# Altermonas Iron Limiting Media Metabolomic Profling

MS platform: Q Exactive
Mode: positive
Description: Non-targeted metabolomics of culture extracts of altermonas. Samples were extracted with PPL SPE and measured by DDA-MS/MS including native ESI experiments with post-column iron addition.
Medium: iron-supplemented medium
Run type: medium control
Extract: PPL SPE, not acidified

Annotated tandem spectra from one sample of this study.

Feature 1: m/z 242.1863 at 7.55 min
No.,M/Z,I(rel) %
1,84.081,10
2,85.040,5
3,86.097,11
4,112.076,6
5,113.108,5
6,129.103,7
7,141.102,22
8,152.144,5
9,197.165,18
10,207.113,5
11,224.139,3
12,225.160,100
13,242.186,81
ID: C12H24N3O2+; most likely C12H23N3O2 as [M+H]+. No structure assigned. Confidence 0.73.
Ranked candidates for C12H23N3O2 [M+H]+: 3-(4-aminobutyl)-6-(2-methylpropyl)piperazine-2,5-dione, CC(C)CC1NC(=O)C(CCCCN)NC1=O, p=23% | 3-(4-aminobutyl)-6-[(2S)-butan-2-yl]piperazine-2,5-dione, CCC(C)C1NC(=O)C(CCCCN)NC1=O (in silico), p=10% | other, p=67%

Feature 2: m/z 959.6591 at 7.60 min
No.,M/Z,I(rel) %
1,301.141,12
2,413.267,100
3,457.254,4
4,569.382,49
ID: Unassigned.

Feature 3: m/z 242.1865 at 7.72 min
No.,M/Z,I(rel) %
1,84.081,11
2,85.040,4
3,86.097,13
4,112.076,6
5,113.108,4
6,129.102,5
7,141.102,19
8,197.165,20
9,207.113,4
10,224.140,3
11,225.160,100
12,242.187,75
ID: C12H24N3O2+; most likely C12H23N3O2 as [M+H]+. No structure assigned. Confidence 0.73.
Ranked candidates for C12H23N3O2 [M+H]+: 3-(4-aminobutyl)-6-(2-methylpropyl)piperazine-2,5-dione, CC(C)CC1NC(=O)C(CCCCN)NC1=O, p=23% | 3-(4-aminobutyl)-6-[(2S)-butan-2-yl]piperazine-2,5-dione, CCC(C)C1NC(=O)C(CCCCN)NC1=O (in silico), p=10% | other, p=67%

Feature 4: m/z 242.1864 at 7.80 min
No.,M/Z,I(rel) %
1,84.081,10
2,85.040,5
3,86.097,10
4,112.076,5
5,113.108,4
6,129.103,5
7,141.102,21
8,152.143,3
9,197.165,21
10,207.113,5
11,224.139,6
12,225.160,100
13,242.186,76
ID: C12H24N3O2+; most likely C12H23N3O2 as [M+H]+. No structure assigned. Confidence 0.73.
Ranked candidates for C12H23N3O2 [M+H]+: 3-(4-aminobutyl)-6-(2-methylpropyl)piperazine-2,5-dione, CC(C)CC1NC(=O)C(CCCCN)NC1=O, p=23% | 3-(4-aminobutyl)-6-[(2S)-butan-2-yl]piperazine-2,5-dione, CCC(C)C1NC(=O)C(CCCCN)NC1=O (in silico), p=10% | other, p=67%

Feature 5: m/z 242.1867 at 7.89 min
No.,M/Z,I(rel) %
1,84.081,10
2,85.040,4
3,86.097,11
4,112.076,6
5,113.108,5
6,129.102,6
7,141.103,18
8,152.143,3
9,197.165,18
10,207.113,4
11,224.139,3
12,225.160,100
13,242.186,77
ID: C12H24N3O2+; most likely C12H23N3O2 as [M+H]+. No structure assigned. Confidence 0.74.
Ranked candidates for C12H23N3O2 [M+H]+: 3-(4-aminobutyl)-6-(2-methylpropyl)piperazine-2,5-dione, CC(C)CC1NC(=O)C(CCCCN)NC1=O, p=23% | 3-(4-aminobutyl)-6-[(2S)-butan-2-yl]piperazine-2,5-dione, CCC(C)C1NC(=O)C(CCCCN)NC1=O (in silico), p=10% | other, p=67%

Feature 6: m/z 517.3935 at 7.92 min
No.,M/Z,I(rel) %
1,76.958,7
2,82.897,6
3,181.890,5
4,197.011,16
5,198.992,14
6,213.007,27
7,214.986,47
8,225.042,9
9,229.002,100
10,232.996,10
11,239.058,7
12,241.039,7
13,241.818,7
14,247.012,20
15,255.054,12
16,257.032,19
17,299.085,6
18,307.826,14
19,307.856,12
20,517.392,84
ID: Unknown.

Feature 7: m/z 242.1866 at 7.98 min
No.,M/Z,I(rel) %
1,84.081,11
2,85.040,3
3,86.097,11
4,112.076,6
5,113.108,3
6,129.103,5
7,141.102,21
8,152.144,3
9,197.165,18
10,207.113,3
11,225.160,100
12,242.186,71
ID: C12H24N3O2+; most likely C12H23N3O2 as [M+H]+. No structure assigned. Confidence 0.73.
Ranked candidates for C12H23N3O2 [M+H]+: 3-(4-aminobutyl)-6-(2-methylpropyl)piperazine-2,5-dione, CC(C)CC1NC(=O)C(CCCCN)NC1=O, p=23% | 3-(4-aminobutyl)-6-[(2S)-butan-2-yl]piperazine-2,5-dione, CCC(C)C1NC(=O)C(CCCCN)NC1=O (in silico), p=10% | other, p=67%

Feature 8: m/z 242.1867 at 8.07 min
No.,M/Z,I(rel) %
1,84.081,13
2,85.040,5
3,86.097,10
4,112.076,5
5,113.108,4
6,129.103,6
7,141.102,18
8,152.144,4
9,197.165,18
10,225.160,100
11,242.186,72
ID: C12H24N3O2+; most likely C12H23N3O2 as [M+H]+. No structure assigned. Confidence 0.73.
Ranked candidates for C12H23N3O2 [M+H]+: 3-(4-aminobutyl)-6-(2-methylpropyl)piperazine-2,5-dione, CC(C)CC1NC(=O)C(CCCCN)NC1=O, p=23% | 3-(4-aminobutyl)-6-[(2S)-butan-2-yl]piperazine-2,5-dione, CCC(C)C1NC(=O)C(CCCCN)NC1=O (in silico), p=10% | other, p=67%

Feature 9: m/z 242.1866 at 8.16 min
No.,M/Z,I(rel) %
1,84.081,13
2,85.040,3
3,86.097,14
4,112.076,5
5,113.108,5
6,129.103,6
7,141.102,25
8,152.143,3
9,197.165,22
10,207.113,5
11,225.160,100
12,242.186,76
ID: C12H24N3O2+; most likely C12H23N3O2 as [M+H]+. No structure assigned. Confidence 0.73.
Ranked candidates for C12H23N3O2 [M+H]+: 3-(4-aminobutyl)-6-(2-methylpropyl)piperazine-2,5-dione, CC(C)CC1NC(=O)C(CCCCN)NC1=O, p=23% | 3-(4-aminobutyl)-6-[(2S)-butan-2-yl]piperazine-2,5-dione, CCC(C)C1NC(=O)C(CCCCN)NC1=O (in silico), p=10% | other, p=67%

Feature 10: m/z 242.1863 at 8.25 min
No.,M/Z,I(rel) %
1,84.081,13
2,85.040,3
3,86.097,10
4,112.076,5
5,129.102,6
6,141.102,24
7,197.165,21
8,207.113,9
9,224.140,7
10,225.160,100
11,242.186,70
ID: C12H24N3O2+; most likely C12H23N3O2 as [M+H]+. No structure assigned. Confidence 0.73.
Ranked candidates for C12H23N3O2 [M+H]+: 3-(4-aminobutyl)-6-(2-methylpropyl)piperazine-2,5-dione, CC(C)CC1NC(=O)C(CCCCN)NC1=O, p=23% | 3-(4-aminobutyl)-6-[(2S)-butan-2-yl]piperazine-2,5-dione, CCC(C)C1NC(=O)C(CCCCN)NC1=O (in silico), p=10% | other, p=67%

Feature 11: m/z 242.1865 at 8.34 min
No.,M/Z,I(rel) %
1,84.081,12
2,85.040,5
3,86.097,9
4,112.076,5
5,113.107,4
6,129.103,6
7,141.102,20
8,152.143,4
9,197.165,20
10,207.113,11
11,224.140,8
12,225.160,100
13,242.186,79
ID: C12H24N3O2+; most likely C12H23N3O2 as [M+H]+. No structure assigned. Confidence 0.73.
Ranked candidates for C12H23N3O2 [M+H]+: 3-(4-aminobutyl)-6-(2-methylpropyl)piperazine-2,5-dione, CC(C)CC1NC(=O)C(CCCCN)NC1=O, p=23% | 3-(4-aminobutyl)-6-[(2S)-butan-2-yl]piperazine-2,5-dione, CCC(C)C1NC(=O)C(CCCCN)NC1=O (in silico), p=10% | other, p=67%

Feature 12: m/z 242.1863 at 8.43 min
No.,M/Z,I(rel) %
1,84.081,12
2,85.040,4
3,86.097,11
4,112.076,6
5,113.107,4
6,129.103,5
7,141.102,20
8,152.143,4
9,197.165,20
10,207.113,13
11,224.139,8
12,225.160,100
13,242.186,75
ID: C12H24N3O2+; most likely C12H23N3O2 as [M+H]+. No structure assigned. Confidence 0.73.
Ranked candidates for C12H23N3O2 [M+H]+: 3-(4-aminobutyl)-6-(2-methylpropyl)piperazine-2,5-dione, CC(C)CC1NC(=O)C(CCCCN)NC1=O, p=23% | 3-(4-aminobutyl)-6-[(2S)-butan-2-yl]piperazine-2,5-dione, CCC(C)C1NC(=O)C(CCCCN)NC1=O (in silico), p=10% | other, p=67%

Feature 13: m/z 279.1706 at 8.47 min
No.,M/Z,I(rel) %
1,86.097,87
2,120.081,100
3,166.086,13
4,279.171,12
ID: The ion is C15H23N2O3+. Possibly formed in the source. Confidence 1.00.

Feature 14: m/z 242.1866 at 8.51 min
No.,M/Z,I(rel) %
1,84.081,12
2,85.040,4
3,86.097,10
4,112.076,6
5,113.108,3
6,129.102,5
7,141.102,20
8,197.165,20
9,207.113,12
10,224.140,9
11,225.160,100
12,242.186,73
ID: C12H24N3O2+; most likely C12H23N3O2 as [M+H]+. No structure assigned. Confidence 0.73.
Ranked candidates for C12H23N3O2 [M+H]+: 3-(4-aminobutyl)-6-(2-methylpropyl)piperazine-2,5-dione, CC(C)CC1NC(=O)C(CCCCN)NC1=O, p=23% | 3-(4-aminobutyl)-6-[(2S)-butan-2-yl]piperazine-2,5-dione, CCC(C)C1NC(=O)C(CCCCN)NC1=O (in silico), p=10% | other, p=67%

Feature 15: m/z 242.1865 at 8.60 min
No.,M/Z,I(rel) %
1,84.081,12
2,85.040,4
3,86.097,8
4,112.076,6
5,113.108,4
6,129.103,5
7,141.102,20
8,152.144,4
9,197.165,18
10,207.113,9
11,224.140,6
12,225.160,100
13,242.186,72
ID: C12H24N3O2+; most likely C12H23N3O2 as [M+H]+. No structure assigned. Confidence 0.73.
Ranked candidates for C12H23N3O2 [M+H]+: 3-(4-aminobutyl)-6-(2-methylpropyl)piperazine-2,5-dione, CC(C)CC1NC(=O)C(CCCCN)NC1=O, p=23% | 3-(4-aminobutyl)-6-[(2S)-butan-2-yl]piperazine-2,5-dione, CCC(C)C1NC(=O)C(CCCCN)NC1=O (in silico), p=10% | other, p=67%

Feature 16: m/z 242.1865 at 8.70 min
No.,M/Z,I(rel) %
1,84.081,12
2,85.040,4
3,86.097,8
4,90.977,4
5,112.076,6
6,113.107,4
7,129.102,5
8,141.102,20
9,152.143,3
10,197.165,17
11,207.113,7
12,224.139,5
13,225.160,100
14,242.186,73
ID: C12H24N3O2+; most likely C12H23N3O2 as [M+H]+. No structure assigned. Confidence 0.73.
Ranked candidates for C12H23N3O2 [M+H]+: 3-(4-aminobutyl)-6-(2-methylpropyl)piperazine-2,5-dione, CC(C)CC1NC(=O)C(CCCCN)NC1=O, p=23% | 3-(4-aminobutyl)-6-[(2S)-butan-2-yl]piperazine-2,5-dione, CCC(C)C1NC(=O)C(CCCCN)NC1=O (in silico), p=10% | other, p=67%

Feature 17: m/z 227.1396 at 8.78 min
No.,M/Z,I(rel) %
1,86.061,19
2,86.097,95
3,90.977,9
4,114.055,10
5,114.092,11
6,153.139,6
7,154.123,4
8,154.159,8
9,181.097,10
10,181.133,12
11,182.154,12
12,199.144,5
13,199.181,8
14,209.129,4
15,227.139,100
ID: C11H19N2O3+; most likely C11H18N2O3 as [M+H]+. No structure assigned. Class: Carboxylic acids and derivatives. Confidence 0.86.
Ranked candidates for C11H18N2O3 [M+H]+: cyclo(L-Leu-L-4-Hyp), CC(C)CC1NC(=O)C2CC(O)CN2C1=O, p=15% | CC(C)CC1NC(=O)C2C(O)CCN2C1=O, p=11% | CCC(C)C1NC(=O)C2CC(O)CN2C1=O, p=6% | CCC(C)C1NC(=O)C2C(O)CCN2C1=O, p=4% | CC(C)CC1N=C(O)C2CCC(O)N2C1=O, p=3% | other, p=61%

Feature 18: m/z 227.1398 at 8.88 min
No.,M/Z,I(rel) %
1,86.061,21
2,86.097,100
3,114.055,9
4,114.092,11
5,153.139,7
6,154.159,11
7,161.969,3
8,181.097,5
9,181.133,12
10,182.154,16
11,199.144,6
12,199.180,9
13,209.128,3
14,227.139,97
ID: C11H19N2O3+; most likely C11H18N2O3 as [M+H]+. No structure assigned. Confidence 0.86.
Ranked candidates for C11H18N2O3 [M+H]+: cyclo(L-Leu-L-4-Hyp), CC(C)CC1NC(=O)C2CC(O)CN2C1=O, p=15% | CC(C)CC1NC(=O)C2C(O)CCN2C1=O, p=11% | CCC(C)C1NC(=O)C2CC(O)CN2C1=O, p=6% | CCC(C)C1NC(=O)C2C(O)CCN2C1=O, p=4% | CC(C)CC1N=C(O)C2CCC(O)N2C1=O, p=3% | other, p=61%
